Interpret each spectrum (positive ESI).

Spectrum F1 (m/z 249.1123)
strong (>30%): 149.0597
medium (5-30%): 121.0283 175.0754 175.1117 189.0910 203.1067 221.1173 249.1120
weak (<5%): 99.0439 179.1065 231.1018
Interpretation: Ion formula C14H17O4+; adduct and structure open. RT = 5.8 min.
Fragment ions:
- m/z 249.1120 C14H17O4+ precursor
- m/z 231.1018 C14H15O3+ loss of H2O
- m/z 221.1173 C13H17O3+ loss of CO
- m/z 203.1067 C13H15O2+ loss of CH2O2
- m/z 189.0910 C12H13O2+ loss of C2H4O2
- m/z 175.1117 C12H15O+ loss of C2H2O3
- m/z 175.0754 C11H11O2+ loss of C3H6O2
- m/z 149.0597 C9H9O2+
- m/z 121.0283 C7H5O2+

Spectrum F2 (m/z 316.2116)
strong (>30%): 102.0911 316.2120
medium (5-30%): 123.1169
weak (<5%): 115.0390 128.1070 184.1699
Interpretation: C16H30NO5+; most likely C16H29NO5 as [M+H]+. No structure assigned. Likely class: Fatty Acyls. RT = 4.8 min.
Fragment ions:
- m/z 316.2120 C16H30NO5+ precursor
- m/z 184.1699 C11H22NO+
- m/z 123.1169 C9H15+
- m/z 102.0911 C5H12NO+
Chance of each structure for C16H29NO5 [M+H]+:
- COC(=O)CCC(=O)OCCN1C(C)(C)CC(O)CC1(C)C (0.11)
- CC1(C)CC(OC(=O)CCCC(=O)O)CC(C)(C)N1CCO (in silico) (0.03)
- COC(=O)CCC(=O)OC1CC(C)(C)N(CCO)C(C)(C)C1 (in silico) (0.03)
- none of these (0.83)

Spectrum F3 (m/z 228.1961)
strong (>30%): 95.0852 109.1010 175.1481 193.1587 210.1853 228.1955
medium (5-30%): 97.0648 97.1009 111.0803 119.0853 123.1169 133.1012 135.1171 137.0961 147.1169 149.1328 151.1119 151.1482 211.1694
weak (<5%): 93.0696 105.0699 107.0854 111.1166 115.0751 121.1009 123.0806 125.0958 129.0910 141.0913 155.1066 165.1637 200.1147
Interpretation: Ion formula C13H26NO2+; adduct and structure open. Likely class: Fatty Acyls. RT = 5.8 min.
Fragment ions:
- m/z 228.1955 C13H26NO2+ precursor
- m/z 211.1694 C13H23O2+ loss of NH3
- m/z 210.1853 C13H24NO+ loss of H2O
- m/z 193.1587 C13H21O+ loss of H2O + NH3
- m/z 175.1481 C13H19+ loss of 2 H2O + NH3
- m/z 155.1066 C9H15O2+ loss of C4H11N
- m/z 151.1482 C11H19+ loss of C2H7NO2
- m/z 151.1119 C10H15O+ loss of C3H11NO
- m/z 149.1328 C11H17+ loss of C2H9NO2
- m/z 147.1169 C11H15+ loss of C2H11NO2
- m/z 135.1171 C10H15+ loss of C3H11NO2
- m/z 133.1012 C10H13+ loss of C3H13NO2
- m/z 129.0910 C7H13O2+ loss of C6H13N
- m/z 123.1169 C9H15+
- m/z 121.1009 C9H13+
- m/z 119.0853 C9H11+
- m/z 111.1166 C8H15+
- m/z 111.0803 C7H11O+
- m/z 109.1010 C8H13+
- m/z 97.1009 C7H13+
- m/z 97.0648 C6H9O+
- m/z 95.0852 C7H11+
- m/z 93.0696 C7H9+

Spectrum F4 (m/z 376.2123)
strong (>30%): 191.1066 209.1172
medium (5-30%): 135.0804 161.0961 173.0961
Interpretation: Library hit: Bisphenol A (2,3-dihydroxypropyl) glycidyl ether; C21H26O5; [M+NH4]+; CC(C)(c1ccc(OCC(O)CO)cc1)c1ccc(OCC2CO2)cc1. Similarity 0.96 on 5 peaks. RT = 6.1 min.
Fragment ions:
- m/z 209.1172 C12H17O3+
- m/z 191.1066 C12H15O2+
- m/z 173.0961 C12H13O+
- m/z 161.0961 C11H13O+
- m/z 135.0804 C9H11O+

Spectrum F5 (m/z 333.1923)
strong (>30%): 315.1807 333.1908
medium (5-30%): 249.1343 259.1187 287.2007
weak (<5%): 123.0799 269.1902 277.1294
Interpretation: C17H25N4O3+; most likely C17H24N4O3 as [M+H]+. No structure assigned. RT = 6.8 min.
Fragment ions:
- m/z 333.1908 C17H25N4O3+ precursor
- m/z 315.1807 C17H23N4O2+ loss of H2O
- m/z 277.1294 C13H17N4O3+ loss of C4H8
- m/z 259.1187 C13H15N4O2+ loss of C4H10O
- m/z 249.1343 C12H17N4O2+ loss of C5H8O
Chance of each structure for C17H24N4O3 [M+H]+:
- CN(C)c1cc2c(cc1NC(=O)C(C)(C)C)n(C)c(=O)c(=O)n2C (0.13)
- CC(C)c1cnc2c(c1NC(=O)C(C)(C)C)c(=O)n(C)c(=O)n2C (0.07)
- CCCc1cnc2c(c1NC(=O)C(C)(C)C)c(=O)n(C)c(=O)n2C (0.05)
- none of these (0.75)

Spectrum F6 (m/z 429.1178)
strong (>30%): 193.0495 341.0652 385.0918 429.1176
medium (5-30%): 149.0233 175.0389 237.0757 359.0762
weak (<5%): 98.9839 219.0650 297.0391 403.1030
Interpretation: Ion formula C22H21O9+; adduct and structure open. Likely class: Carboxylic acids and derivatives. RT = 7.2 min.
Fragment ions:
- m/z 429.1176 C22H21O9+ precursor
- m/z 385.0918 C20H17O8+ loss of C2H4O
- m/z 359.0762 C18H15O8+ loss of C4H6O
- m/z 341.0652 C18H13O7+ loss of C4H8O2
- m/z 237.0757 C12H13O5+
- m/z 193.0495 C10H9O4+
- m/z 175.0389 C10H7O3+
- m/z 149.0233 C8H5O3+

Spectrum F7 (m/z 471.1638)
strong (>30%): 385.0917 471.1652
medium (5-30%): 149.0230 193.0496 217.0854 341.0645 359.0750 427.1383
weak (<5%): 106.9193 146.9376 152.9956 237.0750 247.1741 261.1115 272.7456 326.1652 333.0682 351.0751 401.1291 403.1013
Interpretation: C25H27O9+; most likely C25H26O9 as [M+H]+. No structure assigned. RT = 7.0 min.
Fragment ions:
- m/z 471.1652 C25H27O9+ precursor
- m/z 427.1383 C23H23O8+ loss of C2H4O
- m/z 403.1013 C20H19O9+ loss of C5H8
- m/z 385.0917 C20H17O8+ loss of C5H10O
- m/z 359.0750 C18H15O8+
- m/z 341.0645 C18H13O7+
- m/z 261.1115 C15H17O4+
- m/z 237.0750 C12H13O5+
- m/z 217.0854 C13H13O3+
- m/z 193.0496 C10H9O4+
- m/z 149.0230 C8H5O3+

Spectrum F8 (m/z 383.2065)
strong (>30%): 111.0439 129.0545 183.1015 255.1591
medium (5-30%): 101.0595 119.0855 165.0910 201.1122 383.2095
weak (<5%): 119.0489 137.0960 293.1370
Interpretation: Tentative composition C20H31O7+. RT = 7.4 min.
Fragment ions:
- m/z 383.2095 C20H31O7+ precursor
- m/z 255.1591 C14H23O4+
- m/z 201.1122 C10H17O4+
- m/z 183.1015 C10H15O3+
- m/z 165.0910 C10H13O2+
- m/z 129.0545 C6H9O3+
- m/z 119.0855 C9H11+
- m/z 111.0439 C6H7O2+
- m/z 101.0595 C5H9O2+

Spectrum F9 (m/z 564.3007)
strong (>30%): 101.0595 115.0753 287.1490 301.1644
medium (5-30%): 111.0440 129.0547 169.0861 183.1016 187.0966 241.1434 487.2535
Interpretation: Ion formula C26H46NO12+; adduct and structure open. Likely class: Carboxylic acids and derivatives. RT = 8.4 min.
Fragment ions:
- m/z 487.2535 C24H39O10+ loss of C2H7NO2
- m/z 301.1644 C15H25O6+
- m/z 287.1490 C14H23O6+
- m/z 241.1434 C13H21O4+
- m/z 187.0966 C9H15O4+
- m/z 183.1016 C10H15O3+
- m/z 169.0861 C9H13O3+
- m/z 129.0547 C6H9O3+
- m/z 115.0753 C6H11O2+
- m/z 111.0440 C6H7O2+
- m/z 101.0595 C5H9O2+

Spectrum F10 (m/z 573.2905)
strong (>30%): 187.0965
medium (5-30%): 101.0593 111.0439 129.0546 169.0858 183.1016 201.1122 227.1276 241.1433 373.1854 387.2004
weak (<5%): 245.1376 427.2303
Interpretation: Ion formula C28H45O12+; adduct and structure open. RT = 9.0 min.
Fragment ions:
- m/z 387.2004 C19H31O8+
- m/z 373.1854 C18H29O8+
- m/z 241.1433 C13H21O4+
- m/z 227.1276 C12H19O4+
- m/z 201.1122 C10H17O4+
- m/z 187.0965 C9H15O4+
- m/z 183.1016 C10H15O3+
- m/z 169.0858 C9H13O3+
- m/z 129.0546 C6H9O3+
- m/z 111.0439 C6H7O2+
- m/z 101.0593 C5H9O2+

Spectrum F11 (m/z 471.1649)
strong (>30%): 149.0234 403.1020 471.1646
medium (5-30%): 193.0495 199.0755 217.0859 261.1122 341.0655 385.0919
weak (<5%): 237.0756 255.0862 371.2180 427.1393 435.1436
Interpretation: Tentative composition C25H27O9+. RT = 8.9 min.
Fragment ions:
- m/z 471.1646 C25H27O9+ precursor
- m/z 427.1393 C23H23O8+ loss of C2H4O
- m/z 403.1020 C20H19O9+ loss of C5H8
- m/z 385.0919 C20H17O8+ loss of C5H10O
- m/z 341.0655 C18H13O7+
- m/z 261.1122 C15H17O4+
- m/z 237.0756 C12H13O5+
- m/z 217.0859 C13H13O3+
- m/z 199.0755 C13H11O2+
- m/z 193.0495 C10H9O4+
- m/z 149.0234 C8H5O3+

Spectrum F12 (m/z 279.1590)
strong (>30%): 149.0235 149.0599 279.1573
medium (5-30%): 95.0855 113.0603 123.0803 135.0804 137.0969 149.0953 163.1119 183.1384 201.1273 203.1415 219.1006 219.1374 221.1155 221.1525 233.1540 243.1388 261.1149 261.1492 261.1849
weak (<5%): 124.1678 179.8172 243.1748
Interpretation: C16H23O4+; most likely C16H22O4 as [M+H]+. No structure assigned. Likely class: Benzene and substituted derivatives. RT = 6.0 min.
Fragment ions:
- m/z 279.1573 C16H23O4+ precursor
- m/z 261.1492 C16H21O3+ loss of H2O
- m/z 243.1388 C16H19O2+ loss of 2 H2O
- m/z 233.1540 C15H21O2+ loss of CH2O2
- m/z 219.1374 C14H19O2+ loss of C2H4O2
- m/z 219.1006 C13H15O3+ loss of C3H8O
- m/z 201.1273 C14H17O+ loss of C2H6O3
- m/z 183.1384 C11H19O2+ loss of C5H4O2
- m/z 163.1119 C11H15O+
- m/z 149.0953 C10H13O+
- m/z 149.0599 C9H9O2+
- m/z 149.0235 C8H5O3+
- m/z 137.0969 C9H13O+
- m/z 135.0804 C9H11O+
- m/z 123.0803 C8H11O+
- m/z 113.0603 C6H9O2+
- m/z 95.0855 C7H11+

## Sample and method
Organism or sample type: Homo sapiens
Mass spectrometer: LTQ Orbitrap Velos
Run details: time: 36 h; treatment: mock infection (no virus); method: lipidomics LC-MS/MS, positive mode, HSS T3, LTQ Orbitrap Velos; material: primary lung fibroblasts
Title: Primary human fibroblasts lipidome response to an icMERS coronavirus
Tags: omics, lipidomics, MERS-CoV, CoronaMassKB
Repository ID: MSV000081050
